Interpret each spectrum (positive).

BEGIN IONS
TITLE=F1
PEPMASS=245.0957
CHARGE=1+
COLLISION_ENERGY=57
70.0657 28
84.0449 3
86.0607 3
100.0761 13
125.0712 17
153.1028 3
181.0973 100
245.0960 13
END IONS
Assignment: The ion is C10H17N2O3S+. Eluted at 1.3 min.

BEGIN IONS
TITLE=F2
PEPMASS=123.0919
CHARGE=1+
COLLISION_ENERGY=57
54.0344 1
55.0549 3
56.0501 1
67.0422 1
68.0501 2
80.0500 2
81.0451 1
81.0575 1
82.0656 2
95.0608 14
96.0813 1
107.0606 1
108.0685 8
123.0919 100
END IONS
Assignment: The ion is C7H11N2+. Likely class: Diazines. Eluted at 1.3 min.

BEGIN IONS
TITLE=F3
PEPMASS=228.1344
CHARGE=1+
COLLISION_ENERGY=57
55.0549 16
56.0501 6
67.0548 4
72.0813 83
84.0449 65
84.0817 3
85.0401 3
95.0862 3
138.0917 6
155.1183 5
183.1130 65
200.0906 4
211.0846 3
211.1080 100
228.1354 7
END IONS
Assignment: C10H18N3O3+; most likely C10H17N3O3 as [M+H]+. No structure assigned. Likely class: Carboxylic acids and derivatives. Eluted at 1.3 min.
Possible structures for C10H17N3O3 [M+H]+ (probability): CC(C)C1NC(=O)C(CCC(N)=O)NC1=O (in silico) (0.19); other (0.81)

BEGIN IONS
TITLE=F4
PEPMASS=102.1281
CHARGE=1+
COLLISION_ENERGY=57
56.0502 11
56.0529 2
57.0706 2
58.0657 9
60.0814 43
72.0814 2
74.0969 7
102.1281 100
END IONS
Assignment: The ion is C6H16N+. Likely class: Organonitrogen compounds. Eluted at 1.3 min.

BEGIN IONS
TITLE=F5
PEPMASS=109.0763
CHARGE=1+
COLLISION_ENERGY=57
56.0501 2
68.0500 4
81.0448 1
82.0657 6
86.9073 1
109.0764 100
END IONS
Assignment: The ion is C6H9N2+. Eluted at 1.3 min.

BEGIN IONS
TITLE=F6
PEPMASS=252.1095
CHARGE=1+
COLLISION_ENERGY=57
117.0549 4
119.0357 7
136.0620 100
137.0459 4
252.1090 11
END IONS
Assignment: [M+H]+, C10H13N5O3, Nc1ncnc2c1ncn2C1CC(O)C(CO)O1, Deoxyadenosine [level 2] Could also be 5'-deoxyadenosine (CC1OC(n2cnc3c(N)ncnc32)C(O)C1O). Compound class: Nucleosides, nucleotides, and analogues / Purine nucleosides. Eluted at 1.3 min.

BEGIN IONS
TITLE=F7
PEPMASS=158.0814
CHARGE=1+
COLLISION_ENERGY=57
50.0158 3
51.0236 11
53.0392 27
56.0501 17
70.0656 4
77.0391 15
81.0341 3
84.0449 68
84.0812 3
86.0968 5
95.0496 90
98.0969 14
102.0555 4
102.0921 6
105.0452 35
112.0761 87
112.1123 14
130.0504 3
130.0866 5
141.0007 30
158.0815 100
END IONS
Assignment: The ion is C7H12NO3+. Eluted at 1.3 min.

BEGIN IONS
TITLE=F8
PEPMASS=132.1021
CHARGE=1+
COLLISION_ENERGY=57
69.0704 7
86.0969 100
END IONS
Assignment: The ion is C6H14NO2+. Likely class: Carboxylic acids and derivatives. Eluted at 1.3 min.

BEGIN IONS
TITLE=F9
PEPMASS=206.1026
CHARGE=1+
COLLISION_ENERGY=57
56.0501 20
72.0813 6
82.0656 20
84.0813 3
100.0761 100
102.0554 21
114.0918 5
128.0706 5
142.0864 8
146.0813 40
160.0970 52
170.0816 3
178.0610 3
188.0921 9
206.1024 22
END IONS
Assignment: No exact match. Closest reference: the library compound, CC(NC(C(=O)O)C(C)O)C(=O)O ([M+H]+ 192.0866), shifted by +14.0157 (+CH2). Ion C8H16NO5+, neutral C8H15NO5. The link is tentative. Eluted at 1.3 min.

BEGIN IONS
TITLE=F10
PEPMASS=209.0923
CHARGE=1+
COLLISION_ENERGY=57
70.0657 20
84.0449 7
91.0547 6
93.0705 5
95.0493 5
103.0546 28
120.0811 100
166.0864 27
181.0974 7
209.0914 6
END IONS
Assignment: The ion is C10H13N2O3+. Likely class: Carboxylic acids and derivatives. Eluted at 1.3 min.

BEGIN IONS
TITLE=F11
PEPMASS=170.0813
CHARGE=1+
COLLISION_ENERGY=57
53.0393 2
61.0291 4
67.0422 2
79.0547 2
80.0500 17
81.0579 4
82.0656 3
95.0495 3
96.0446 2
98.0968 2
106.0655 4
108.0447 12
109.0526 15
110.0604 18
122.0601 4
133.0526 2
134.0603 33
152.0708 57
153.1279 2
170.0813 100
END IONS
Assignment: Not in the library, but it fragments like Ginkgotoxin (COCc1c(CO)cnc(C)c1O) offset by -14.0157 = -CH2. That gives C8H11NO3 ([M+H]+). Probably one CH2 fewer (demethylated form or lower homolog); the site is not known. Treat the relationship as a lead only. Eluted at 1.3 min.

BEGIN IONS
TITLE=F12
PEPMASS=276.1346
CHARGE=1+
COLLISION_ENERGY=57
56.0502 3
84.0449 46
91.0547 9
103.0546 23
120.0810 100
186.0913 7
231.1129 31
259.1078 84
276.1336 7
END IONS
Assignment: The ion is C14H18N3O3+. Likely class: Carboxylic acids and derivatives. Eluted at 1.3 min.
Possible structures for C14H17N3O3 [M+H]+ (probability): Cyclo(S-Phe-S-Gln), NC(=O)CCC1NC(=O)C(Cc2ccccc2)NC1=O (0.30); other (0.70)

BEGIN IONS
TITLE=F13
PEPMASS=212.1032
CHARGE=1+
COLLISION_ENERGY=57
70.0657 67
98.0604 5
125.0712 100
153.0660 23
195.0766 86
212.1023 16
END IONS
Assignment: The ion is C9H14N3O3+. Likely class: Carboxylic acids and derivatives. May be an in-source fragment. Eluted at 1.4 min.

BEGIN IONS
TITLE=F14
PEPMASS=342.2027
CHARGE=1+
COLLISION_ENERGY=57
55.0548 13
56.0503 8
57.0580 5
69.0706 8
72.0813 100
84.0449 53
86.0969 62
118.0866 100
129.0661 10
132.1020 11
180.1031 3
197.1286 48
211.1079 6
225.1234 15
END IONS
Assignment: The ion is C16H28N3O5+. Eluted at 1.4 min.
Possible structures (probability): Glu-Ile-Val, CCC(C)C(NC(=O)C(N)CCC(=O)O)C(=O)NC(C(=O)O)C(C)C as [M+H-H2O]+ (0.11); CCC(C)C(NC(=O)C1CCC(=O)N1)C(=O)NC(C(=O)O)C(C)C as [M+H]+ (in silico) (0.09); other (0.80)

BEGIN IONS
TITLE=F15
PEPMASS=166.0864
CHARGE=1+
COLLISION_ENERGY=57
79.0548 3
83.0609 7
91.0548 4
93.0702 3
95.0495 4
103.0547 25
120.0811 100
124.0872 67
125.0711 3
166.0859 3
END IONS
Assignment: The ion is C9H12NO2+. Likely class: Carboxylic acids and derivatives. May be an in-source fragment. Eluted at 1.4 min.

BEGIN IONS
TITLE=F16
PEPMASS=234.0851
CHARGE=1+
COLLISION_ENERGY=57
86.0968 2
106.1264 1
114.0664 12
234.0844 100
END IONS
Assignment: C9H13N3NaO3+; most likely C9H13N3O3 as [M+Na]+. No structure assigned. Likely class: Carboxylic acids and derivatives. This ion alone may not settle the call. Eluted at 1.4 min.

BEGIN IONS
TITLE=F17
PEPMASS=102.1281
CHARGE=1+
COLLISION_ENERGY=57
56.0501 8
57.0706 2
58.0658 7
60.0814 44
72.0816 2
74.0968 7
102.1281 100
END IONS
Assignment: The ion is C6H16N+. Likely class: Organonitrogen compounds. Eluted at 1.4 min.

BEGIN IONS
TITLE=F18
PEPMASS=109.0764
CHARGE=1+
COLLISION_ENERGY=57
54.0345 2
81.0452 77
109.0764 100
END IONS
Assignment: The ion is C6H9N2+. Eluted at 1.4 min.

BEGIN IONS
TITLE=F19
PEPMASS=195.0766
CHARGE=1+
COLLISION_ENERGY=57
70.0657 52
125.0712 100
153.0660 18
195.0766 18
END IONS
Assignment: The ion is C9H11N2O3+. Eluted at 1.4 min.

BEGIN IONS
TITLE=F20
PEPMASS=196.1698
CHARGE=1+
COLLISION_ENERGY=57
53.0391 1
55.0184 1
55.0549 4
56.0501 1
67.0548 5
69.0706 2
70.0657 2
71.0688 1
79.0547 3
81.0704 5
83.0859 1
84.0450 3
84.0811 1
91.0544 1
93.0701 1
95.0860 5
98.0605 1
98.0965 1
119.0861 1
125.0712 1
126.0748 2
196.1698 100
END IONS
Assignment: C12H22NO+; most likely C12H21NO as [M+H]+. No structure assigned. Eluted at 1.4 min.
Possible structures for C12H21NO [M+H]+ (probability): 5-[(E)-oct-1-enyl]pyrrolidin-2-one, CCCCCCC=CC1CCC(=O)N1 (0.16); other (0.84)

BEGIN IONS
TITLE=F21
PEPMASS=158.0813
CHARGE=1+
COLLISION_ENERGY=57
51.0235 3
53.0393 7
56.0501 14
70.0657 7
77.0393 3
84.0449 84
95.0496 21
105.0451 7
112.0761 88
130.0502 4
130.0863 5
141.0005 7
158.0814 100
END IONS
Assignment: The ion is C7H12NO3+. Eluted at 1.4 min.

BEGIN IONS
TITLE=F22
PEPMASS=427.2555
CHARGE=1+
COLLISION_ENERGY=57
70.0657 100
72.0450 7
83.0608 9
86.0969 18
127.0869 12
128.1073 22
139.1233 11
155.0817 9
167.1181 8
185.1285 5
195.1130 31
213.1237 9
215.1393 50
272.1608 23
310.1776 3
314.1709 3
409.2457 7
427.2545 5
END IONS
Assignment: C20H35N4O6+; most likely C20H34N4O6 as [M+H]+. No structure assigned. Likely class: Polypeptides. Eluted at 1.4 min.
Possible structures for C20H34N4O6 [M+H]+ (probability): CC(=O)NC(CC(C)C)C(=O)NCC(=O)N1CCCC1C(=O)NC(C(=O)O)C(C)C (in silico) (0.12); other (0.88)

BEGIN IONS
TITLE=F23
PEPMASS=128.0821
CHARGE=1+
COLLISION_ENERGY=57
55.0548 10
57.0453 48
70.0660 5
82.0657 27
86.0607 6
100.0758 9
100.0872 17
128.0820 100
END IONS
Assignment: The ion is C5H10N3O+. Eluted at 1.4 min.
Possible structures for C5H9N3O [M+H]+ (probability): 2-imino-1,5-dimethylimidazolidin-4-one, CC1C(=O)NC(=N)N1C (0.07); 2-imino-1,3-dimethylimidazolidin-4-one, CN1CC(=O)N(C)C1=N (0.06); 5-methyl-2-methyliminoimidazolidin-4-one, CN=C1NC(=O)C(C)N1 (0.05); other (0.82)

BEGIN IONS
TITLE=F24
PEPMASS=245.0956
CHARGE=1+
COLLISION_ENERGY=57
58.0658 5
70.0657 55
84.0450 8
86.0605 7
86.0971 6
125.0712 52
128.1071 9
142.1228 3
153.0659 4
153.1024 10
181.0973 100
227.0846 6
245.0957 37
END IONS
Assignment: C10H17N2O3S+; most likely C10H16N2O3S as [M+H]+. No structure assigned. Eluted at 1.4 min.
Possible structures for C10H16N2O3S [M+H]+ (probability): Cyclo(L-Pro-OMet), C[S+]([O-])CCC1NC(=O)C2CCCN2C1=O (0.49); other (0.51)

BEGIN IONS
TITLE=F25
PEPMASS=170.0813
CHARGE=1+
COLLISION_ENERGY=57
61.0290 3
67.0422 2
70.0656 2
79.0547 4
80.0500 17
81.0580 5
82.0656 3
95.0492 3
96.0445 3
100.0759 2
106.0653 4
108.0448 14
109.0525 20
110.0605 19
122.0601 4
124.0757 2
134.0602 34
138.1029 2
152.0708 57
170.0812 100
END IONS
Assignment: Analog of Ginkgotoxin (COCc1c(CO)cnc(C)c1O); mass difference -14.0157, -CH2. Likely C8H11NO3, observed as [M+H]+. Reads as one CH2 fewer (demethylated form or lower homolog). Treat the relationship as a lead only. Eluted at 1.4 min.

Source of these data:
Acquired on: Thermo Q Exactive HF hybrid Orbitrap
Dose: 20 µM
Run type: medium control
Material: bacterial growth medium
Treatment: vehicle (DMSO)
Medium: Brain Heart Infusion
Sample metadata: factor: DMSO4
Title: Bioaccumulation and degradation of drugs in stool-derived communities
